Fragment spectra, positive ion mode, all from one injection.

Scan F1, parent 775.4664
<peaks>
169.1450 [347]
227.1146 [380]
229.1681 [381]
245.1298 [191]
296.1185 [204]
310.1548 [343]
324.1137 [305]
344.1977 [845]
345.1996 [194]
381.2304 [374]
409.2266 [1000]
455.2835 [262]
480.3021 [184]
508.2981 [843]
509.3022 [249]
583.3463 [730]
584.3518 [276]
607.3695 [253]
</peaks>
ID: Unassigned. Elutes at 251 s.

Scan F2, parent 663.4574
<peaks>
363.1779 [15]
383.1447 [52] = C22H24O4P+
439.2067 [333] = C26H32O4P+
440.2131 [86]
495.1777 [17]
495.2704 [1000] = C30H40O4P+
496.2737 [383]
497.2759 [56]
551.2440 [22]
551.3340 [629] = C34H48O4P+
552.3374 [283]
553.3366 [46]
554.3416 [17]
607.3958 [421] = C38H56O4P+
608.3992 [171]
609.4014 [25]
661.4578 [19]
663.4572 [155] = precursor
</peaks>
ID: Tris(2,4-di-tert-butylphenyl)phosphate, C42H63O4P, [M+H]+, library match (level 2). SMILES CC(C)(C)c1ccc(OP(=O)(Oc2ccc(C(C)(C)C)cc2C(C)(C)C)Oc2ccc(C(C)(C)C)cc2C(C)(C)C)c(C(C)(C)C)c1. (Organic acids and derivatives / Organic phosphoric acids and derivatives). Elutes at 493 s.

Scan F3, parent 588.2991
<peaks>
173.1306 [56] = C8H17N2O2+
185.0596 [73] = C12H9O2+
187.1118 [880] = C13H15O+
188.1140 [71]
198.0903 [78]
202.0859 [648]
257.1264 [119]
259.1057 [136]
268.0944 [144]
275.1384 [119] = C15H19N2O3+
285.1224 [1000]
286.1228 [137]
303.1327 [849]
304.1361 [124]
356.1944 [81]
384.1895 [292]
385.1873 [63]
402.2007 [136]
</peaks>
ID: Ion C24H42N7O10+, likely [M+H]+ of C24H41N7O10; structure open. Class: Carboxylic acids and derivatives. Confidence 0.96. Elutes at 108 s.

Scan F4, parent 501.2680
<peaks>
70.0719 [83]
86.1025 [161]
157.1382 [686]
158.1412 [64]
167.0859 [53] = C13H11+
185.1327 [312] = C14H17+
203.1066 [1000] = C13H15O2+
204.1094 [108]
212.1066 [63] = C14H14NO+
228.1378 [57] = C15H18NO+
241.0854 [234]
283.0956 [360] = C12H15N2O6+
284.0988 [54]
299.1376 [73] = C12H19N4O5+
299.1744 [136]
300.1223 [159] = C12H18N3O6+
317.1486 [187] = C12H21N4O6+
441.2002 [62] = C19H29N4O8+
</peaks>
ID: Ion C21H37N6O8+, likely [M+H]+ of C21H36N6O8; structure open. Class: Polypeptides. Confidence 0.99. Elutes at 64 s.
Candidates for C21H36N6O8 [M+H]+, with the chance of each: CC(C)CC(NC(=O)C(C)N)C(=O)NC(CC(N)=O)C(=O)N1CCCC1C(=O)NC(CO)C(=O)O (in silico): 0.07; CCC(C)C(NC(=O)C(C)N)C(=O)NC(CC(N)=O)C(=O)N1CCCC1C(=O)NC(CO)C(=O)O (in silico): 0.04; none of these: 0.89

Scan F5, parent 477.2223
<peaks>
84.0504 [95]
102.0606 [168]
118.0913 [161]
140.0752 [231]
150.0594 [156]
151.0667 [189]
157.1019 [167] = C12H13+
168.0697 [235]
183.1167 [338] = C14H15+
185.0959 [178] = C13H13O+
203.1064 [1000] = C13H15O2+
204.1091 [104]
214.0569 [131] = C5H12NO8+
229.1222 [565] = C15H17O2+
229.1583 [422] = C16H21O+
231.1009 [589] = C14H15O3+
249.0917 [115] = C17H13O2+
378.1292 [91] = C17H20N3O7+
</peaks>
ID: Ion C19H33N4O10+, likely [M+H]+ of C19H32N4O10; structure open. Class: Polypeptides. Confidence 0.94. Elutes at 68 s.
Candidates for C19H32N4O10 [M+H]+, with the chance of each: CC(C)C(NC(=O)C(CCC(=O)O)NC(=O)C(CCC(=O)O)NC(=O)C(N)C(C)O)C(=O)O (in silico): 0.14; none of these: 0.86

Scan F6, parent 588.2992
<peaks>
129.1077 [118]
187.1122 [1000] = C13H15O+
188.1158 [129]
202.0861 [525] = C12H12NO2+
215.1430 [233] = C15H19O+
244.0965 [131]
257.1260 [84]
259.1041 [125]
268.0952 [122]
275.1388 [86] = C15H19N2O3+
285.1208 [991]
286.1174 [155]
303.1328 [816]
304.1300 [82]
356.1919 [81]
384.1917 [313]
385.1908 [82] = C13H29N4O9+
402.2043 [113] = C21H28N3O5+
</peaks>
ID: Ion C24H42N7O10+, likely [M+H]+ of C24H41N7O10; structure open. Class: Carboxylic acids and derivatives. Confidence 0.93. Elutes at 84 s.

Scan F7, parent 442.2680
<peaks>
70.0718 [237]
86.1024 [175]
116.0765 [49]
130.0545 [101]
133.0667 [105]
147.0809 [368] = C10H11O+
169.1380 [111]
173.1331 [193] = C13H17+
185.1697 [114]
197.1317 [61] = C15H17+
213.0905 [219] = C14H13O2+
227.1064 [129] = C15H15O2+
230.1167 [1000] = C14H16NO2+
231.1201 [130]
244.1323 [783]
245.1359 [65]
311.0859 [43]
440.1315 [48]
</peaks>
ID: Ion C20H36N5O6+, likely [M+H]+ of C20H35N5O6; structure open. Confidence 0.91. Elutes at 80 s.
Candidates for C20H35N5O6 [M+H]+, with the chance of each: CCC(C)C(N)C(=O)NC(C(=O)N1CCCC1C(=O)NC(CC(N)=O)C(=O)O)C(C)C (in silico): 0.08; CC(C)CC(N)C(=O)NC(C(=O)N1CCCC1C(=O)NC(CC(N)=O)C(=O)O)C(C)C (in silico): 0.04; none of these: 0.88

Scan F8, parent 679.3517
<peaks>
110.0764 [233]
147.0816 [86] = C10H11O+
155.0973 [202]
215.1427 [362] = C15H19O+
244.1319 [617]
245.1348 [84]
249.1000 [114]
266.1276 [489]
267.1293 [63]
299.1742 [63]
305.1372 [79]
323.1485 [322]
408.2368 [333]
409.2390 [61]
436.2312 [787]
437.2341 [197]
455.2135 [63]
679.3513 [1000] = precursor
</peaks>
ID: Ion C29H47N10O9+, likely [M+H]+ of C29H46N10O9; structure open. Class: Polypeptides. Confidence 0.98. Elutes at 143 s.
Candidates for C29H46N10O9 [M+H]+, with the chance of each: CC(C)CC(NC(=O)CNC(=O)C(CCC(N)=O)NC(=O)C(N)Cc1cnc[nH]1)C(=O)N1CCCC1C(=O)NC(CCC(N)=O)C(=O)O: 0.46; CCC(C)C(NC(=O)CNC(=O)C(CCC(N)=O)NC(=O)C(N)Cc1cnc[nH]1)C(=O)N1CCCC1C(=O)NC(CCC(N)=O)C(=O)O (in silico): 0.05; none of these: 0.49

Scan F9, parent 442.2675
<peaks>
70.0720 [133]
86.1024 [115]
130.0550 [67]
133.0647 [100] = C9H9O+
147.0812 [358] = C10H11O+
169.1369 [70]
173.1318 [180] = C13H17+
185.1683 [122]
188.0749 [38]
197.1329 [31]
213.0895 [186]
213.1639 [22]
227.1061 [107] = C15H15O2+
230.1171 [1000] = C14H16NO2+
231.1174 [95]
244.1326 [618]
245.1338 [57]
311.0903 [26]
</peaks>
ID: Ion C20H36N5O6+, likely [M+H]+ of C20H35N5O6; structure open. Confidence 0.94. Elutes at 118 s.
Candidates for C20H35N5O6 [M+H]+, with the chance of each: CCC(C)C(N)C(=O)NC(C(=O)N1CCCC1C(=O)NC(CC(N)=O)C(=O)O)C(C)C (in silico): 0.08; CC(C)CC(N)C(=O)NC(C(=O)N1CCCC1C(=O)NC(CC(N)=O)C(=O)O)C(C)C (in silico): 0.04; none of these: 0.88

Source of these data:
Species: Staphylococcus aureus
Instrument: maXis
Preparation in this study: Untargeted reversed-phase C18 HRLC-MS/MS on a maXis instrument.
Run details: medium: RPMI; method: RP-C18 untargeted LC-MS/MS, maXis
Title: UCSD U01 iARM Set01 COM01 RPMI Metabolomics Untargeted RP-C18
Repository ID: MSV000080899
